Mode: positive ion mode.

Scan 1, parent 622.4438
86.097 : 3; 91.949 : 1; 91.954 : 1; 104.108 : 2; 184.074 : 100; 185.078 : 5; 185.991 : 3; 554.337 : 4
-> phosphatidylcholine; PC 24:0; C32H64NO8P; [M+H]+. Retention 5.2 min. CE 27.5.

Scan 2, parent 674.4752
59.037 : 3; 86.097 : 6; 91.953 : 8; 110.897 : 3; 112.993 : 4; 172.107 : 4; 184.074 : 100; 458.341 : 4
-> Fragment formulas: 458.341 C25H49NO4P+, 184.074 C5H15NO4P+, 86.097 C5H12N+. Level 3: PC 28:2 | C36H68NO8P | [M+H]+. Retention 5.3 min. CE 27.5.

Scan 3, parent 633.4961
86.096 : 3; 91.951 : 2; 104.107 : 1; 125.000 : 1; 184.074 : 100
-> Fragments are those of a sphingomyelin. Mass fits SM 29:1;O2, C34H69N2O6P, as [M+H]+. Only the total of carbons and double bonds is known. Retention 5.2 min. CE 27.5.

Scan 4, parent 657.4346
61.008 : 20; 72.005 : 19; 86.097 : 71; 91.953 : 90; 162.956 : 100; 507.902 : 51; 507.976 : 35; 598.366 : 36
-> [M+K]+ of SM 28:1;O2, C33H67N2O6P. Another ion of the same compound would help confirm this. Retention 4.8 min. CE 27.5.

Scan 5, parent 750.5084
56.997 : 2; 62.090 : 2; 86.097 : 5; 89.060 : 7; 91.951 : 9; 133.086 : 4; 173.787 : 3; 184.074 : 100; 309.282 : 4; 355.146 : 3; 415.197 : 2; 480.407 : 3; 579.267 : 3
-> Fragments: 309.282 C20H37O2+, 184.074 C5H15NO4P+, 86.097 C5H12N+. Level 3: PC 34:6 | C42H72NO8P | [M+H]+. Retention 5.8 min. CE 27.5.

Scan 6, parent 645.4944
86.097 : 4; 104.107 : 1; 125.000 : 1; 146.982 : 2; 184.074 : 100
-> [M+H]+ of SM 30:2;O2, C35H69N2O6P. Retention 5.0 min. CE 27.5.

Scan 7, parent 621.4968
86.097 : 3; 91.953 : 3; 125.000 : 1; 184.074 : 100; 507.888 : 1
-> [M+H]+ of SM 28:0;O2, C33H69N2O6P (rule-based lipid annotation). Retention 5.2 min. CE 27.5.

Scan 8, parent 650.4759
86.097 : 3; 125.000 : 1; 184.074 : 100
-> Ion formula C34H69NO8P+; adduct and structure open. Likely class: Glycerophospholipids. Retention 5.8 min. CE 27.5.

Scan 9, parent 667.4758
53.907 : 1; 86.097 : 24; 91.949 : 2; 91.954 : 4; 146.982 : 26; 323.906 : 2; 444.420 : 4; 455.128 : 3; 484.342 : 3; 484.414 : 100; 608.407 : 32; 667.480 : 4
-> Fragment formulas: 608.407 C32H60NNaO6P+, 146.982 C2H5NaO4P+, 86.097 C5H12N+. [M+Na]+ of SM 30:2;O2, C35H69N2O6P. Retention 4.9 min. CE 27.5.

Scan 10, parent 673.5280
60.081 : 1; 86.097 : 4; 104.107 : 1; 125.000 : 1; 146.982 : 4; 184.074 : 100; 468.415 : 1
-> Likely formula C37H73N2O6P ([M+H]+, ion C37H74N2O6P+). Likely class: Sphingolipids. Retention 5.9 min. CE 27.5.

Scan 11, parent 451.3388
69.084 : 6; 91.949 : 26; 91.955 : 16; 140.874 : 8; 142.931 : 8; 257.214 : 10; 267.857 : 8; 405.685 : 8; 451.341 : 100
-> No annotation. Retention 5.5 min. CE 27.5.

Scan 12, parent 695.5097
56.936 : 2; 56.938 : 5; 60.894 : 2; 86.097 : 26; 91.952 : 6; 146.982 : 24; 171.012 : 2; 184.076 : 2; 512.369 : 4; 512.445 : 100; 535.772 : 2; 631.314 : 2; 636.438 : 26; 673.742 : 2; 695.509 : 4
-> Peaks explained: 636.438 C34H64NNaO6P+, 146.982 C2H5NaO4P+, 86.097 C5H12N+. Likely formula C37H73N2O6P ([M+Na]+, ion C37H73N2NaO6P+). Likely class: Sphingolipids. Retention 5.9 min. CE 27.5.

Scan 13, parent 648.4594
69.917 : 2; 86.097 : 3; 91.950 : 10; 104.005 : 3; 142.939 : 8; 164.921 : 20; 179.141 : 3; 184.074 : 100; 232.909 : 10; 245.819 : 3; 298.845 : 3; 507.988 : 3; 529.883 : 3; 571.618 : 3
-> PC 26:1, C34H66NO8P, [M+H]+; phosphatidylcholine by its class-specific fragments. Retention 5.1 min. CE 27.5.

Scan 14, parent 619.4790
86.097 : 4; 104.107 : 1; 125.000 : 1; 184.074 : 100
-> [M+H]+ of SM 28:1;O2, C33H67N2O6P. Retention 4.9 min. CE 27.5.

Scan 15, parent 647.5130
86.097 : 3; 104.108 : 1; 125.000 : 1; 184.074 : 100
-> Likely formula C35H71N2O6P ([M+H]+, ion C35H72N2O6P+). Likely class: Sphingolipids. Retention 5.8 min. CE 27.5.

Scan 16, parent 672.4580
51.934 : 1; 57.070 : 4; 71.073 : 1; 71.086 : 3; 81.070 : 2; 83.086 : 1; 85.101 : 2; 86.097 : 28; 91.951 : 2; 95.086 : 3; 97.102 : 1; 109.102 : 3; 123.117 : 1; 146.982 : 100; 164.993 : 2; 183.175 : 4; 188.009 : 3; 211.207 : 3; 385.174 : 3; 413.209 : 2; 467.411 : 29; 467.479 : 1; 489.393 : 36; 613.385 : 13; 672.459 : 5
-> Fragments: 146.982 C2H5NaO4P+, 86.097 C5H12N+. [M+Na]+ of PC 26:0, C34H68NO8P. Retention 5.8 min. CE 27.5.

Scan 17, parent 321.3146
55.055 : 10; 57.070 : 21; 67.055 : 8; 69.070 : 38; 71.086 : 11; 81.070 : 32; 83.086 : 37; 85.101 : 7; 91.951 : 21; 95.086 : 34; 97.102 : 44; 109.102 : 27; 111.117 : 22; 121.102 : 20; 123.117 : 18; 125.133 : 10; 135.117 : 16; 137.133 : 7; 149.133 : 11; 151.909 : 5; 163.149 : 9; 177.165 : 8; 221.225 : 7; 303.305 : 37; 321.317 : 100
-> Main product ions: 303.305 C22H39+, 97.102 C7H13+, 95.086 C7H11+, 83.086 C6H11+, 81.070 C6H9+, 69.070 C5H9+. Ion formula C22H41O+; adduct and structure open. Likely class: Fatty Acyls. Retention 6.0 min. CE 27.5.

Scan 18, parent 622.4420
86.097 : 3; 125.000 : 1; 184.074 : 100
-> Ion formula C32H65NO8P+; adduct and structure open. Likely class: Glycerophospholipids. Retention 4.9 min. CE 27.5.

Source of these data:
Organism or sample type: Mus musculus
Mass spectrometer: Thermo Q Exactive Orbitrap
Study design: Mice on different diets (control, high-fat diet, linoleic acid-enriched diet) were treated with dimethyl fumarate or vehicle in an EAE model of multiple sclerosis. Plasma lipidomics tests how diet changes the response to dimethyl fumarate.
Material: blood plasma
Medium: linoleic acid-enriched diet
Treatment: vehicle
Run details: chromatography: Reversed phase; Thermo Acclaim C30 (150 x 2.1mm,3um); diet: LA
Dataset: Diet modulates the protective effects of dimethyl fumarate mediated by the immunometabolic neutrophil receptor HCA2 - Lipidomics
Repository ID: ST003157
